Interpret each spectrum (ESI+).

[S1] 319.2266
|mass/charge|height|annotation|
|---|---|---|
|67.056|0.06|C5H7+|
|77.040|0.09|C6H5+|
|79.055|0.11|C6H7+|
|81.071|0.07|C6H9+|
|87.047|0.08||
|91.055|0.60|C7H7+|
|93.071|0.10|C7H9+|
|97.064|0.10|C6H9O+|
|103.054|0.06|C8H7+|
|105.070|0.59|C8H9+|
|107.084|0.08||
|115.055|0.07|C9H7+|
|117.070|0.20|C9H9+|
|119.085|0.66|C9H11+|
|128.062|0.11||
|129.070|0.14|C10H9+|
|131.085|0.22|C10H11+|
|133.102|0.30|C10H13+|
|143.086|0.14|C11H11+|
|145.100|0.12||
|147.080|0.11||
|147.116|0.12||
|155.085|0.06|C12H11+|
|157.102|0.12|C12H13+|
|161.132|0.06|C12H17+|
|169.103|0.07|C13H13+|
|171.117|0.13|C13H15+|
|173.097|0.06|C12H13O+|
|181.099|0.07||
|185.131|0.08||
|187.148|0.06|C14H19+|
|189.163|1.00|C14H21+|
|199.112|0.07||
|241.195|0.10|C18H25+ (C2H6O3 lost)|
|283.206|0.12|C20H27O+ (2 H2O lost)|
|301.217|0.31|C20H29O2+ (H2O lost)|
Call: Ion formula C20H31O3+; adduct and structure open. (p = 0.99). RT 6.5 min.

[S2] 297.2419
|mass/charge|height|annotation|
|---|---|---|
|55.057|0.20||
|67.056|0.32||
|69.072|0.16|C5H9+|
|71.087|0.10|C5H11+|
|79.055|0.16|C6H7+|
|81.071|0.28|C6H9+|
|83.086|0.10|C6H11+|
|85.103|0.13||
|91.055|0.17|C7H7+|
|93.072|0.20|C7H9+|
|95.087|0.25|C7H11+|
|97.102|0.10|C7H13+|
|99.083|0.11||
|105.072|0.10||
|107.086|0.12|C8H11+|
|109.101|0.14|C8H13+|
|113.097|0.15|C7H13O+|
|119.086|0.10|C9H11+|
|121.102|0.16|C9H13+|
|123.117|0.10|C9H15+|
|131.087|0.09|C10H11+|
|133.102|0.17|C10H13+|
|135.117|0.17|C10H15+|
|145.100|0.08||
|147.118|0.18|C11H15+|
|149.134|0.15|C11H17+|
|153.126|0.08||
|173.131|0.11||
|187.146|0.08||
|190.998|0.09||
|243.210|0.19|C18H27+ (3 H2O lost)|
|248.987|0.25||
|261.222|0.29|C18H29O+ (2 H2O lost)|
|265.017|0.18||
|279.232|1.00|C18H31O2+ (H2O lost)|
|281.051|0.34||
Call: Ion formula C18H33O3+; adduct and structure open. (p = 1.00). RT 6.5 min.

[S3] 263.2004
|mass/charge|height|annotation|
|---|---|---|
|55.057|0.13||
|67.056|0.19||
|69.072|0.06||
|77.040|0.47|C6H5+|
|79.056|0.52|C6H7+|
|81.071|0.23|C6H9+|
|91.056|1.00|C7H7+|
|93.071|0.52|C7H9+|
|95.087|0.08|C7H11+|
|105.071|0.68|C8H9+|
|107.086|0.15|C8H11+|
|115.054|0.12|C9H7+|
|117.070|0.22|C9H9+|
|119.086|0.60|C9H11+|
|121.101|0.12|C9H13+|
|128.062|0.14||
|129.070|0.22|C10H9+|
|131.085|0.25|C10H11+|
|133.102|0.55|C10H13+|
|135.117|0.06|C10H15+|
|142.079|0.06||
|143.086|0.11|C11H11+|
|145.101|0.10|C11H13+|
|147.081|0.09|C10H11O+|
|147.117|0.30|C11H15+|
|149.097|0.22|C10H13O+|
|157.101|0.11||
|161.096|0.15|C11H13O+|
|161.132|0.17|C12H17+|
|171.117|0.08||
|175.112|0.19|C12H15O+ (C5H12O lost)|
|179.107|0.07|C11H15O2+ (C6H12 lost)|
|193.121|0.09||
|203.180|0.13|C15H23+ (C2H4O2 lost)|
|245.189|0.08||
|263.201|0.25|precursor|
Call: Ion formula C17H27O2+; adduct and structure open. (p = 1.00). RT 6.7 min.

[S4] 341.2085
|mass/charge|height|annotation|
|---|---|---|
|77.040|0.04|C6H5+|
|91.054|0.05|C7H7+|
|93.073|0.05||
|105.071|0.03|C8H9+|
|117.069|0.05||
|121.062|0.02|C6H10NaO+|
|126.986|0.03||
|128.061|0.03||
|129.071|0.05|C10H9+|
|131.085|0.05||
|141.070|0.07|C11H9+|
|145.099|0.03||
|151.057|0.02||
|153.071|0.03|C12H9+|
|154.076|0.02||
|155.084|0.04||
|157.101|0.03||
|165.073|0.04||
|167.083|0.04||
|175.110|0.03|C10H16NaO+|
|179.085|0.04||
|183.119|0.04|C14H15+|
|185.138|0.04||
|197.102|0.05||
|199.108|0.03||
|199.153|0.03||
|211.078|0.12||
|225.166|0.04|C17H21+|
|229.046|0.04||
|239.112|0.05||
|277.159|0.14||
|295.201|0.05||
|305.151|0.03||
|323.170|0.11||
|323.201|0.20|C20H28NaO2+ (H2O lost)|
|341.210|1.00|precursor|
Call: Ion formula C20H30NaO3+; adduct and structure open. This ion alone may not settle the call. (p = 0.98). RT 6.8 min.

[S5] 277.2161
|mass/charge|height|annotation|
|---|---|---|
|55.056|0.12||
|65.041|0.06||
|67.056|0.32||
|69.071|0.16|C5H9+|
|77.040|0.55|C6H5+|
|79.056|0.76|C6H7+|
|81.073|0.28||
|91.055|0.47|C7H7+|
|93.071|1.00|C7H9+|
|95.087|0.20|C7H11+|
|97.102|0.06|C7H13+|
|105.073|0.19||
|107.087|0.46|C8H11+|
|109.101|0.12|C8H13+|
|116.146|0.07||
|117.069|0.21||
|119.086|0.26|C9H11+|
|121.102|0.48|C9H13+|
|127.065|0.10||
|130.075|0.06||
|131.090|0.08||
|133.101|0.26|C10H13+|
|135.116|0.56|C10H15+|
|143.084|0.13||
|145.100|0.08||
|147.122|0.11||
|149.136|0.35||
|155.096|0.12||
|157.103|0.16||
|159.117|0.10|C12H15+|
|161.131|0.07||
|185.132|0.10||
|235.166|0.11||
|241.192|0.07||
|259.206|0.09|C18H27O+ (H2O lost)|
|277.217|0.59|precursor|
Call: Ion formula C18H29O2+; adduct and structure open. (p = 1.00). RT 6.8 min.

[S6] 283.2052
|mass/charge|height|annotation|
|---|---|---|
|91.054|0.13|C7H7+|
|115.052|0.14||
|127.055|0.07|C10H7+|
|128.063|0.21||
|129.070|0.27|C10H9+|
|130.071|0.07||
|131.085|0.15|C10H11+|
|141.072|0.27|C11H9+|
|143.087|0.17|C11H11+|
|152.065|0.08||
|153.068|0.10||
|154.076|0.07||
|155.085|0.23||
|157.103|0.19||
|159.080|0.13|C11H11O+|
|165.071|0.16||
|166.079|0.08||
|167.084|0.20||
|171.114|0.16||
|179.087|0.11||
|179.144|0.18|C12H19O+|
|181.102|0.33|C14H13+|
|185.097|0.27|C13H13O+ (C7H14 lost)|
|185.130|0.10||
|199.112|0.22|C14H15O+ (C6H12 lost)|
|199.152|0.14||
|200.150|0.07||
|207.037|0.11||
|209.133|0.12|C16H17+ (C4H10O lost)|
|211.112|0.07|C15H15O+ (C5H12 lost)|
|223.150|0.08|C17H19+ (C3H8O lost)|
|227.168|0.07||
|237.172|0.07||
|239.175|0.09||
|265.196|0.20|C20H25+ (H2O lost)|
|283.206|1.00|precursor|
Call: Ion formula C20H27O+; adduct and structure open. (p = 0.99). RT 6.9 min.

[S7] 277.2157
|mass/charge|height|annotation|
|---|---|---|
|51.025|0.06||
|55.056|0.17||
|67.057|0.21||
|69.073|0.09||
|71.049|0.05|C4H7O+|
|77.040|0.37||
|79.056|0.73|C6H7+|
|81.071|0.27|C6H9+|
|83.087|0.04|C6H11+|
|91.055|0.52|C7H7+|
|93.071|1.00|C7H9+|
|95.089|0.14||
|105.074|0.28||
|107.087|0.34||
|109.102|0.04||
|109.109|0.06||
|117.070|0.05|C9H9+|
|119.086|0.29|C9H11+|
|121.101|0.41|C9H13+|
|123.119|0.06||
|129.068|0.08||
|131.088|0.10||
|133.103|0.23|C10H13+|
|135.117|0.43|C10H15+|
|143.090|0.06||
|145.107|0.06||
|147.117|0.10|C11H15+|
|149.120|0.05||
|149.134|0.23|C11H17+|
|157.101|0.08||
|163.152|0.05||
|171.114|0.09||
|173.135|0.07|C13H17+|
|175.148|0.04|C13H19+|
|189.133|0.04||
|277.219|0.49|precursor|
Call: Ion formula C18H29O2+; adduct and structure open. Class: Fatty Acyls. (p = 1.00). RT 6.9 min.

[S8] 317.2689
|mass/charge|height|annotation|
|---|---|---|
|55.057|0.85||
|57.072|0.40||
|67.056|0.64||
|69.072|0.96||
|71.087|0.41|C5H11+|
|79.055|0.32|C6H7+|
|81.071|0.93|C6H9+|
|83.087|0.72|C6H11+|
|91.055|0.41|C7H7+|
|93.070|0.44|C7H9+|
|95.086|1.00|C7H11+|
|97.102|0.66|C7H13+|
|105.070|0.40|C8H9+|
|107.086|0.35|C8H11+|
|109.102|0.63|C8H13+|
|111.117|0.29|C8H15+|
|119.085|0.74|C9H11+|
|121.101|0.31|C9H13+|
|123.116|0.37|C9H15+|
|133.101|0.93|C10H13+|
|135.116|0.27|C10H15+|
|137.096|0.26|C9H13O+|
|137.132|0.22|C10H17+|
|147.116|0.46||
|149.132|0.30||
|151.111|0.27||
|155.107|0.31|C9H15O2+|
|161.133|0.44|C12H17+|
|163.148|0.24|C12H19+|
|165.127|0.25|C11H17O+|
|175.146|0.28||
|179.141|0.26||
|193.160|0.21||
|245.227|0.91|C18H29+ (H8O4 lost)|
|263.236|0.72|C18H31O+ (3 H2O lost)|
|281.248|0.40|C18H33O2+ (2 H2O lost)|
Call: Ion formula C18H37O4+; adduct and structure open. Class: Fatty Acyls. (p = 1.00). RT 6.9 min.

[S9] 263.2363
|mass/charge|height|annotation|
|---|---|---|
|55.058|0.25||
|67.056|0.51|C5H7+|
|69.072|0.17||
|77.040|0.21|C6H5+|
|79.056|0.44||
|81.071|0.60|C6H9+|
|83.086|0.09|C6H11+|
|91.056|0.46|C7H7+|
|93.071|0.38|C7H9+|
|95.086|0.64|C7H11+|
|97.104|0.13||
|105.070|0.26|C8H9+|
|107.085|0.14|C8H11+|
|109.104|0.19||
|111.117|0.10|C8H15+|
|115.055|0.11||
|119.088|0.31||
|121.102|0.23|C9H13+|
|123.120|0.11||
|133.103|0.43|C10H13+|
|135.114|0.17||
|147.119|0.28|C11H15+|
|149.131|0.19||
|151.116|0.09||
|152.056|0.11||
|161.133|0.27|C12H17+|
|163.148|0.12|C12H19+|
|169.068|0.11||
|175.149|0.20|C13H19+ (C5H12O lost)|
|179.181|0.12|C13H23+ (C5H8O lost)|
|189.166|0.21|C14H21+ (C4H10O lost)|
|195.083|0.15||
|203.176|0.09||
|219.208|0.11||
|245.229|0.59|C18H29+ (H2O lost)|
|263.238|1.00|precursor|
Call: Ion formula C18H31O+; adduct and structure open. (p = 1.00) Co-elutes with S8, which gives this ion as a fragment: possibly formed in the source. RT 7.0 min.

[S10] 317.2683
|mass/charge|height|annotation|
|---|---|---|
|55.056|0.56||
|57.073|0.43||
|67.055|0.65|C5H7+|
|69.071|0.80|C5H9+|
|71.088|0.57||
|79.055|0.33|C6H7+|
|81.071|1.00|C6H9+|
|83.086|0.62|C6H11+|
|85.102|0.24|C6H13+|
|91.054|0.35|C7H7+|
|93.069|0.44|C7H9+|
|95.087|0.88|C7H11+|
|97.101|0.48|C7H13+|
|105.069|0.29|C8H9+|
|107.049|0.28|C7H7O+|
|107.085|0.41|C8H11+|
|109.103|0.60|C8H13+|
|111.117|0.36|C8H15+|
|119.086|0.52|C9H11+|
|121.102|0.32|C9H13+|
|123.115|0.35||
|131.084|0.22||
|133.100|0.55||
|141.128|0.46|C9H17O+|
|147.118|0.40|C11H15+|
|149.132|0.31|C11H17+|
|155.142|0.39|C10H19O+|
|161.133|0.31|C12H17+|
|175.149|0.20||
|191.140|0.23||
|193.158|0.24||
|219.209|0.20||
|245.222|0.60||
|253.257|0.26||
|263.231|0.35||
|281.245|0.44||
Call: Ion formula C18H37O4+; adduct and structure open. (p = 1.00). RT 7.1 min.

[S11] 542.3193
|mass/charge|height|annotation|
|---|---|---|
|86.098|0.05|C5H12N+|
|89.061|0.03||
|124.999|0.06||
|184.073|1.00||
|524.325|0.11||
|542.319|0.30||
Call: Ion formula C28H49NO7P+; adduct and structure open. Class: Glycerophospholipids. (p = 0.99). RT 7.2 min.

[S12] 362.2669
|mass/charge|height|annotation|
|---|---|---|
|67.056|0.22|C5H7+|
|79.055|0.31|C6H7+|
|81.071|0.24|C6H9+|
|91.055|0.79|C7H7+|
|93.071|0.36|C7H9+|
|95.087|0.23|C7H11+|
|105.071|0.53|C8H9+|
|115.055|0.22|C9H7+|
|117.070|0.84|C9H9+|
|119.085|0.53|C9H11+|
|128.062|0.69||
|129.070|1.00|C10H9+|
|131.085|0.77|C10H11+|
|133.102|0.37|C10H13+|
|141.070|0.48|C11H9+|
|142.077|0.20||
|143.085|0.77|C11H11+|
|145.100|0.64||
|147.115|0.20||
|155.086|0.42|C12H11+|
|157.102|0.55|C12H13+|
|159.115|0.34||
|167.086|0.19|C13H11+|
|169.101|0.37|C13H13+|
|171.117|0.51|C13H15+|
|173.133|0.21|C13H17+|
|179.087|0.23|C14H11+|
|181.099|0.28||
|183.115|0.29||
|185.133|0.37|C14H17+|
|195.116|0.22||
|197.133|0.27|C15H17+|
|199.147|0.23||
|213.162|0.19||
|221.133|0.24||
|327.229|0.25||
Call: Best ion formula, uncertain: C22H36NO3+. (p = 0.82). RT 7.2 min.

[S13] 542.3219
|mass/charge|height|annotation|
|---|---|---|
|86.099|0.07||
|104.109|0.29|C5H14NO+|
|125.001|0.09|C2H6O4P+|
|184.073|1.00|C5H15NO4P+|
|524.314|0.27|C28H47NO6P+ (H2O lost)|
|542.323|0.40|precursor|
Call: LPC 20:5, C28H48NO7P, [M+H]+; lysophosphatidylcholine by its class-specific fragments. RT 7.3 min.

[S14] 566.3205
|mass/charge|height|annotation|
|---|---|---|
|86.098|0.05||
|104.108|0.18|C5H14NO+|
|125.000|0.05|C2H6O4P+|
|184.074|0.72|C5H15NO4P+|
|507.238|0.06||
|548.312|0.24|C30H47NO6P+ (H2O lost)|
|566.325|1.00|precursor|
Call: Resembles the [M+H]+ spectrum of LPC 22:6 (m/z 568.3398); the precursor differs by -H2. So [M+H]+ of C30H48NO7P. Likely change: two fewer hydrogens (one more ring or double bond). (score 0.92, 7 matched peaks). RT 7.3 min.

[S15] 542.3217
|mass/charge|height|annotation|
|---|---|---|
|86.098|0.06|C5H12N+|
|104.108|0.22|C5H14NO+|
|125.000|0.06|C2H6O4P+|
|184.074|0.92|C5H15NO4P+|
|524.314|0.27|C28H47NO6P+ (H2O lost)|
|542.324|1.00|precursor|
Call: Level 3: LPC 20:5 | C28H48NO7P | [M+H]+. RT 7.3 min.

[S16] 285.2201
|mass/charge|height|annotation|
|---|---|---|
|91.057|0.09||
|105.071|0.10|C8H9+|
|115.055|0.09|C9H7+|
|116.065|0.04||
|117.071|0.17|C9H9+|
|127.055|0.09|C10H7+|
|128.063|0.36||
|129.071|1.00|C10H9+|
|130.074|0.05||
|131.087|0.30|C10H11+|
|141.071|0.26|C11H9+|
|142.081|0.06||
|143.087|0.17|C11H11+|
|144.092|0.04||
|145.101|0.42|C11H13+|
|153.070|0.09|C12H9+|
|154.078|0.07||
|155.085|0.24|C12H11+|
|157.100|0.19||
|159.113|0.04||
|167.086|0.04||
|169.101|0.20|C13H13+|
|171.117|0.15|C13H15+|
|173.096|0.16|C12H13O+|
|183.118|0.21|C14H15+|
|185.133|0.06|C14H17+|
|187.113|0.05|C13H15O+ (C7H14 lost)|
|197.131|0.06||
|201.130|0.12||
|201.162|0.05||
|211.149|0.05|C16H19+ (C4H10O lost)|
|215.146|0.06||
|225.161|0.10||
|241.195|0.13|C18H25+ (C2H4O lost)|
|267.209|0.24||
|285.221|0.80|precursor|
Call: Ion formula C20H29O+; adduct and structure open. (p = 1.00). RT 7.3 min.

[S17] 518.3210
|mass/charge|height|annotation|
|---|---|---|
|86.098|0.06|C5H12N+|
|104.108|0.25|C5H14NO+|
|125.000|0.08|C2H6O4P+|
|184.074|1.00|C5H15NO4P+|
|500.314|0.25|C26H47NO6P+ (H2O lost)|
|518.324|0.65|precursor|
Call: Fragments are those of a lysophosphatidylcholine. Mass fits LPC 18:3, C26H48NO7P, as [M+H]+. The chain is known only by its carbons and double bonds. RT 7.3 min.

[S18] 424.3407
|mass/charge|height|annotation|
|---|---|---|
|55.057|0.03||
|57.037|0.03||
|60.084|0.09||
|69.072|0.06||
|81.072|0.03||
|83.087|0.04|C6H11+|
|85.030|0.86|C4H5O2+|
|95.086|0.03||
|144.102|0.10|C7H14NO2+|
|245.224|0.05||
|263.235|0.04||
|424.341|1.00|precursor|
Call: Ion formula C25H46NO4+; adduct and structure open. Class: Fatty Acyls. (p = 1.00). RT 7.4 min.

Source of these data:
Organism or sample type: Homo sapiens
Mass spectrometer: Q-Tof Premier
Study design: Serum metabolomics of human samples analysed by LC-MS on a Q-Tof Premier.
This injection: material: serum; method: Q-Tof Premier
Title: serum metabolomics
Tags: serum, metabolomics
